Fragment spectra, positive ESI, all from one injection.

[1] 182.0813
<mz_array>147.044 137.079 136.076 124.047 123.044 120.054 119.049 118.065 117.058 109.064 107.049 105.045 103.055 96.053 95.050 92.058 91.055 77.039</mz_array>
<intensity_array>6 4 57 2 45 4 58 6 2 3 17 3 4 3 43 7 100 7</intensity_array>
<label>"C9H7O2+ (loss of H2O + NH3)" "" "C8H10NO+ tyrosine immonium" "" "C7H7O2+ (loss of C2H5NO)" "" "C8H7O+ (loss of CH5NO2)" "C8H8N+ (loss of CH2O2 + H2O)" "" "C7H9O+ (piece *Cc1ccc(O)cc1)" "C7H7O+ hydroxybenzyl" "" "C8H7+ (loss of CH5NO3)" "" "C6H7O+ (piece *c1ccc(O)cc1)" "" "C7H7+ benzyl/tropylium" "C6H5+ phenyl"</label>
Assignment: Tyrosine, C9H11NO3, [M+H]+, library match (level 2). SMILES NC(Cc1ccc(O)cc1)C(=O)O. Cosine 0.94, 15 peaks. It comes off at 0.3 min.

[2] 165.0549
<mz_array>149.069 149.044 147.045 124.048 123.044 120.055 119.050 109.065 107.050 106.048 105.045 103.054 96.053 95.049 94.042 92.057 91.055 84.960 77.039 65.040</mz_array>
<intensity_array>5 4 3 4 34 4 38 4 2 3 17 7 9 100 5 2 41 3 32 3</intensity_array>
<label>"" "" "" "" "C7H7O2+ (loss of C2H2O)" "" "C8H7O+ (loss of CH2O2)" "C7H9O+ (loss of C2O2)" "" "" "" "C8H7+ (loss of CH2O3)" "" "C6H7O+ (loss of C3H2O2)" "" "" "C7H7+ (loss of C2H2O3)" "" "C6H5+ (loss of C3H4O3)" ""</label>
Assignment: Composition C9H9O3+; not identified further. Confidence 1.00. It comes off at 0.3 min.

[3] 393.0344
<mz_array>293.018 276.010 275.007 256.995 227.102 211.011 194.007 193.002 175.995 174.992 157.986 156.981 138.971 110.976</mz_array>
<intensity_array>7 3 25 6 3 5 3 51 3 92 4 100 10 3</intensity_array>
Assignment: Unassigned. It comes off at 0.4 min.

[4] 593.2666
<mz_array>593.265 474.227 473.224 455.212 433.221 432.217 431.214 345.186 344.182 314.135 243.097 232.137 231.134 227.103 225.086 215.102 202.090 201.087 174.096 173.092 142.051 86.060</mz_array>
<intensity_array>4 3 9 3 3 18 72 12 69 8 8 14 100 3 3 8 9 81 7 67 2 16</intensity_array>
<label>"C24H41N4O13+ precursor" "" "" "" "" "" "C18H31N4O8+" "" "C15H26N3O6+" "C13H20N3O6+" "" "" "C10H19N2O4+" "" "" "C9H15N2O4+" "" "C8H13N2O4+" "" "C7H13N2O3+" "" "C4H8NO+"</label>
Assignment: Likely formula C24H40N4O13 ([M+H]+, ion C24H41N4O13+). Likely class: Carboxylic acids and derivatives. Confidence 0.93. It comes off at 0.4 min.
Chance of each structure for C24H40N4O13 [M+H]+: 14% CC(C)C(NC(=O)C1CC(O)CN1C(=O)C1CC(O)CN1C(=O)C(N)COC1OC(CO)C(O)C(O)C1O)C(=O)O (in silico); 86% something else

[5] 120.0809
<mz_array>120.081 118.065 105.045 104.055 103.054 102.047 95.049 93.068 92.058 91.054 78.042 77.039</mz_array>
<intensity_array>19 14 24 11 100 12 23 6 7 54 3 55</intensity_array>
<label>"C8H10N+ precursor" "" "" "" "C8H7+ (loss of NH3)" "C8H6+•" "" "" "" "C7H7+ (loss of CH3N)" "" "C6H5+ (loss of C2H5N)"</label>
Assignment: Composition C8H10N+; not identified further. Confidence 1.00. It comes off at 0.6 min.

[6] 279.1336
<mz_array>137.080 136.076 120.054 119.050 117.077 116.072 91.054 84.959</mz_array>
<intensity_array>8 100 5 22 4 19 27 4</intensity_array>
<label>"" "C8H10NO+" "" "C8H7O+" "" "" "C7H7+" ""</label>
Assignment: tyrosyl-proline, NC(Cc1ccc(O)cc1)C(=O)N1CCCC1C(=O)O or a close isomer (C14H18N2O4, [M+H]+). Likely class: Carboxylic acids and derivatives. Confidence 0.95. It comes off at 1.0 min.
Chance of each structure for C14H18N2O4 [M+H]+: 95% tyrosyl-proline, NC(Cc1ccc(O)cc1)C(=O)N1CCCC1C(=O)O; 5% something else

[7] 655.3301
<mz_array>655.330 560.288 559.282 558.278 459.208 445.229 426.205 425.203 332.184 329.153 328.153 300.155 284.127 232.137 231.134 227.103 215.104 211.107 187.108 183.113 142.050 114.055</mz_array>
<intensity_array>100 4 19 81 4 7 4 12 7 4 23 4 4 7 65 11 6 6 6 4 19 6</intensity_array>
<label>"C29H47N6O11+ precursor" "" "" "C24H40N5O10+ (loss of C5H7NO)" "C19H31N4O9+" "C19H33N4O8+" "" "" "" "" "" "C13H22N3O5+" "" "" "C10H19N2O4+" "" "" "" "C8H15N2O3+" "C9H15N2O2+" "C6H8NO3+" "C5H8NO2+"</label>
Assignment: Likely formula C29H46N6O11 ([M+H]+, ion C29H47N6O11+). Likely class: Carboxylic acids and derivatives. Confidence 0.96. It comes off at 1.2 min.
Chance of each structure for C29H46N6O11 [M+H]+: 16% CC(C)C(NC(=O)C1CC(O)CN1C(=O)C(NC(=O)C1CC(O)CN1C(=O)C1CC(O)CN1C(=O)C1CCCN1)C(C)O)C(=O)O (in silico); 84% something else

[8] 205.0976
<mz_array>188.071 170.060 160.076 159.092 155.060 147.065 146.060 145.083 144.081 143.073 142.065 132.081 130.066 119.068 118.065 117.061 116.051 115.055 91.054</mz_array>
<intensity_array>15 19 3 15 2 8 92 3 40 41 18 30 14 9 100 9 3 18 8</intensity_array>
<label>"C11H10NO2+ (loss of NH3)" "C11H8NO+ (loss of H2O + NH3)" "" "C10H11N2+ tryptophan immonium" "" "" "C9H8NO+ (loss of C2H5NO)" "" "C10H10N+ (loss of CH3NO2)" "C10H9N+•" "C10H8N+ (loss of CH5NO2)" "C9H10N+ (piece *Cc1c[nH]c2ccccc12)" "" "" "C8H8N+ (piece *c1c[nH]c2ccccc12)" "" "" "C9H7+ (loss of C2H6N2O2)" "C7H7+"</label>
Assignment: Neutral formula C11H12N2O2 ([M+H]+); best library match Tryptophan, SMILES NC(Cc1c[nH]c2ccccc12)C(=O)O. Belongs to Indoles and derivatives. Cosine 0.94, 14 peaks. It comes off at 1.2 min.

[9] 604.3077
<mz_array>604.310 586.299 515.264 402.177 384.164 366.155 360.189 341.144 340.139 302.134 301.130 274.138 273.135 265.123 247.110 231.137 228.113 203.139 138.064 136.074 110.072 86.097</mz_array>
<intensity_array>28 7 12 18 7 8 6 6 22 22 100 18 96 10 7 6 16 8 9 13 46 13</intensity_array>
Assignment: Not annotated. It comes off at 2.6 min.

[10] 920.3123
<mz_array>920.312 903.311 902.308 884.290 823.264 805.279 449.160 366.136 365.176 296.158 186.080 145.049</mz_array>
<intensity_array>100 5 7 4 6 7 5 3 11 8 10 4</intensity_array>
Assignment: Unassigned. It comes off at 2.6 min.

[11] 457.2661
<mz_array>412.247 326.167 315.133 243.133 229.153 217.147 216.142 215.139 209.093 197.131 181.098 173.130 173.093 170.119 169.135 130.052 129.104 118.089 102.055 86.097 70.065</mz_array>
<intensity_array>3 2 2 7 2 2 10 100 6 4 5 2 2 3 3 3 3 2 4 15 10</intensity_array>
<label>"" "" "" "C11H19N2O4+" "" "" "" "C10H19N2O3+" "C10H13N2O3+" "" "C9H13N2O2+" "" "" "" "" "" "" "" "" "C5H12N+" "C4H8N+"</label>
Assignment: Composition C21H37N4O7+; not identified further. Likely class: Polypeptides. Confidence 0.99. It comes off at 2.8 min.

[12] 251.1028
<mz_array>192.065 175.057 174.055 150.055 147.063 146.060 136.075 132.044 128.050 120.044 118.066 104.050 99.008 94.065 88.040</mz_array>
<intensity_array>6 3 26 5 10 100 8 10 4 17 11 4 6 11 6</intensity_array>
<label>"" "" "C10H8NO2+ (loss of C2H7NO2)" "C8H8NO2+" "" "C9H8NO+" "C8H10NO+" "C8H6NO+" "" "C7H6NO+" "" "C7H6N+" "C4H3O3+" "C6H8N+" "C3H6NO2+"</label>
Assignment: Level 3: C12H14N2O4 | [M+H]+ | CC(=O)NC(CC(=O)c1ccccc1N)C(=O)O or isomer. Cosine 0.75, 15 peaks. It comes off at 3.0 min.

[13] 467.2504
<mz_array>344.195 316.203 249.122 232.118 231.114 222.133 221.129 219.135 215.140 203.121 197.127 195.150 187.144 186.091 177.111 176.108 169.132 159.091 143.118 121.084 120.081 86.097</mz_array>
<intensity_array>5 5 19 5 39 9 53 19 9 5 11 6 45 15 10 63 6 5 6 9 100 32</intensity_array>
<label>"" "" "" "" "C13H15N2O2+" "" "C12H17N2O2+" "C9H19N2O4+" "C10H19N2O3+" "" "" "C11H19N2O+" "C9H19N2O2+" "C12H12NO+" "" "C11H14NO+" "" "C10H11N2+" "C7H15N2O+" "" "C8H10N+" "C5H12N+"</label>
Assignment: Likely formula C22H34N4O7 ([M+H]+, ion C22H35N4O7+). Likely class: Polypeptides. Confidence 1.00. It comes off at 3.1 min.
Chance of each structure for C22H34N4O7 [M+H]+: 16% CC(C)CC(NC(=O)C(NC(=O)C(N)Cc1ccccc1)C(C)O)C(=O)NC(CO)C(=O)O (in silico); 7% CCC(C)C(NC(=O)C(NC(=O)C(N)Cc1ccccc1)C(C)O)C(=O)NC(CO)C(=O)O (in silico); 77% something else

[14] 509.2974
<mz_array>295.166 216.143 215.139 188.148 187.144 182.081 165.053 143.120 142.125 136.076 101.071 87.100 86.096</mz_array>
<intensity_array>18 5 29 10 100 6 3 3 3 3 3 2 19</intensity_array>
<label>"C15H23N2O4+" "" "C10H19N2O3+" "" "C9H19N2O2+" "C9H12NO3+" "" "" "" "" "" "" "C5H12N+"</label>
Assignment: Likely formula C25H40N4O7 ([M+H]+, ion C25H41N4O7+). Likely class: Polypeptides. Confidence 0.99. It comes off at 3.2 min.
Chance of each structure for C25H40N4O7 [M+H]+: 7% CCC(C)C(NC(=O)C(N)C(C)O)C(=O)NC(CC(C)C)C(=O)NC(Cc1ccc(O)cc1)C(=O)O (in silico); 4% CC(C)CC(NC(=O)C(CC(C)C)NC(=O)C(N)C(C)O)C(=O)NC(Cc1ccc(O)cc1)C(=O)O (in silico); 89% something else

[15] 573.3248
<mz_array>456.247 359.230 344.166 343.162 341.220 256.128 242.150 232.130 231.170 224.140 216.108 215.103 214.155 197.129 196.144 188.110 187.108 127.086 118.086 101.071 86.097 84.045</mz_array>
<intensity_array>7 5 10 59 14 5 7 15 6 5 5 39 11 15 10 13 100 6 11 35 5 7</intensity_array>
<label>"C20H34N5O7+" "C16H31N4O5+" "" "C14H23N4O6+" "C18H31NO5+•" "" "C11H20N3O3+" "C9H18N3O4+" "C11H23N2O3+" "C11H18N3O2+" "" "C9H15N2O4+" "C10H20N3O2+" "C10H17N2O2+" "C10H18N3O+" "" "C8H15N2O3+" "C6H11N2O+" "C5H12NO2+" "C4H9N2O+" "C5H12N+" "C4H6NO+"</label>
Assignment: Likely formula C25H44N6O9 ([M+H]+, ion C25H45N6O9+). Likely class: Carboxylic acids and derivatives. Confidence 0.92. It comes off at 3.3 min.
Chance of each structure for C25H44N6O9 [M+H]+: 7% CC(C)CC(NC(=O)C(CCC(N)=O)NC(=O)C(NC(=O)C(N)CC(=O)O)C(C)C)C(=O)NC(C(=O)O)C(C)C (in silico); 4% CCC(C)C(NC(=O)C(CCC(N)=O)NC(=O)C(NC(=O)C(N)CC(=O)O)C(C)C)C(=O)NC(C(=O)O)C(C)C (in silico); 89% something else

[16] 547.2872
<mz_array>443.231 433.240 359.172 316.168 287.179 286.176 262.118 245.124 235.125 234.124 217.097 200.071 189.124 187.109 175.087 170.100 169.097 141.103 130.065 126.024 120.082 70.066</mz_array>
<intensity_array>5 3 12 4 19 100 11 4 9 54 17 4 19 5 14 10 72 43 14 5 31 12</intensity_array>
<label>"" "" "C18H23N4O4+" "" "" "C13H24N3O4+" "C13H16N3O3+" "" "" "C12H16N3O2+" "C12H13N2O2+" "" "C8H17N2O3+" "" "C10H11N2O+" "" "C8H13N2O2+" "C7H13N2O+" "C9H8N+" "" "C8H10N+" "C4H8N+"</label>
Assignment: Likely formula C26H38N6O7 ([M+H]+, ion C26H39N6O7+). Confidence 0.99. It comes off at 3.4 min.
Chance of each structure for C26H38N6O7 [M+H]+: 23% CC(NC(=O)C1CCCN1C(=O)C(Cc1ccccc1)NC(=O)C(N)CC(N)=O)C(=O)NC(C(=O)O)C(C)C (in silico); 77% something else

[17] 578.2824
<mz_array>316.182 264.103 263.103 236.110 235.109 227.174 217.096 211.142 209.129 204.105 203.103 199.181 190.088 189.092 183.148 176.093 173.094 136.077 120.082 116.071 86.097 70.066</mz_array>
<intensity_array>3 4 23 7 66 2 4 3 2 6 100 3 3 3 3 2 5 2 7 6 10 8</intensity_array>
<label>"" "" "C13H15N2O4+" "" "C12H15N2O3+" "" "" "" "" "" "C8H15N2O4+" "" "" "" "" "" "" "" "" "C5H10NO2+" "C5H12N+" ""</label>
Assignment: Composition C27H40N5O9+; not identified further. Likely class: Polypeptides. Confidence 0.99. It comes off at 3.4 min.

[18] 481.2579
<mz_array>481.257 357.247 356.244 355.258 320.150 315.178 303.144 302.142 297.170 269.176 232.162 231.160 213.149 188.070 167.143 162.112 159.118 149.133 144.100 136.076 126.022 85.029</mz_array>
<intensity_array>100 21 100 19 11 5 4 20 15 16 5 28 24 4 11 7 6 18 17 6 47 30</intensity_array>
<label>"C21H41N2O8S+ precursor" "" "C19H34NO5+" "C19H35N2O4+" "" "" "" "C14H24NO4S+" "C16H25O5+" "C15H25O4+" "" "C12H23O4+" "C12H21O3+" "" "C11H19O+" "C7H16NO3+" "" "C11H17+" "" "C8H10NO+" "C2H8NO3S+" "C4H5O2+"</label>
Assignment: Likely formula C21H40N2O8S ([M+H]+, ion C21H41N2O8S+). Confidence 0.96. It comes off at 3.7 min.
Chance of each structure for C21H40N2O8S [M+H]+: 22% C[N+](C)(C)CC(CC(=O)[O-])OC(=O)CCCCCCCCCCC(=O)NCCS(=O)(=O)O (in silico); 78% something else

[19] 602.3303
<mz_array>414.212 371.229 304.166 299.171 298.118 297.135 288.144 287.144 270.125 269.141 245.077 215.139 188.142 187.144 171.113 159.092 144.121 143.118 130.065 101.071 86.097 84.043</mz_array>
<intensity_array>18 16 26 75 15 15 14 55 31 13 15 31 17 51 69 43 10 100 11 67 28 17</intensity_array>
<label>"C18H30N4O7+•" "C17H31N4O5+" "C16H22N3O3+" "C13H23N4O4+" "C16H16N3O3+" "C16H17N4O2+" "C13H22NO6+" "C21H19O+" "C15H16N3O2+" "" "C9H13N2O6+" "C10H19N2O3+" "" "C9H19N2O2+" "C8H15N2O2+" "C10H11N2+" "" "C7H15N2O+" "C9H8N+" "C4H9N2O+" "C5H12N+" ""</label>
Assignment: Likely formula C29H43N7O7 ([M+H]+, ion C29H44N7O7+). Confidence 0.98. It comes off at 3.7 min.
Chance of each structure for C29H43N7O7 [M+H]+: 7% CC(C)CC(NC(=O)CN)C(=O)NC(CCC(N)=O)C(=O)NC(Cc1c[nH]c2ccccc12)C(=O)NC(C(=O)O)C(C)C (in silico); 5% CCC(C)C(NC(=O)CN)C(=O)NC(CCC(N)=O)C(=O)NC(Cc1c[nH]c2ccccc12)C(=O)NC(C(=O)O)C(C)C (in silico); 88% something else

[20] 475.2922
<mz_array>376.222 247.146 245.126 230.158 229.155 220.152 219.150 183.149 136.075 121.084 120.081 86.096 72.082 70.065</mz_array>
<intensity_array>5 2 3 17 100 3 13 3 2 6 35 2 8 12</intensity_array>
<label>"C20H30N3O4+ (loss of C5H9NO)" "" "" "" "C11H21N2O3+" "" "C13H19N2O+" "" "" "" "C8H10N+" "" "" "C4H8N+"</label>
Assignment: Likely formula C25H38N4O5 ([M+H]+, ion C25H39N4O5+). Confidence 0.99. It comes off at 3.8 min.
Chance of each structure for C25H38N4O5 [M+H]+: 12% CCC(C)C(NC(=O)C1CCCN1C(=O)C(Cc1ccccc1)NC(=O)C(N)C(C)C)C(=O)O (in silico); 5% CC(C)CC(NC(=O)C1CCCN1C(=O)C(Cc1ccccc1)NC(=O)C(N)C(C)C)C(=O)O (in silico); 83% something else

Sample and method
Organism: Acinonyx jubatus
Acquired on: maXis
Treatment: Special Beef diet
Health: healthy
Material: feces
Dataset: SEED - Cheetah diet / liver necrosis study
Tags: cheetah, liver, diet, food, fecal
MassIVE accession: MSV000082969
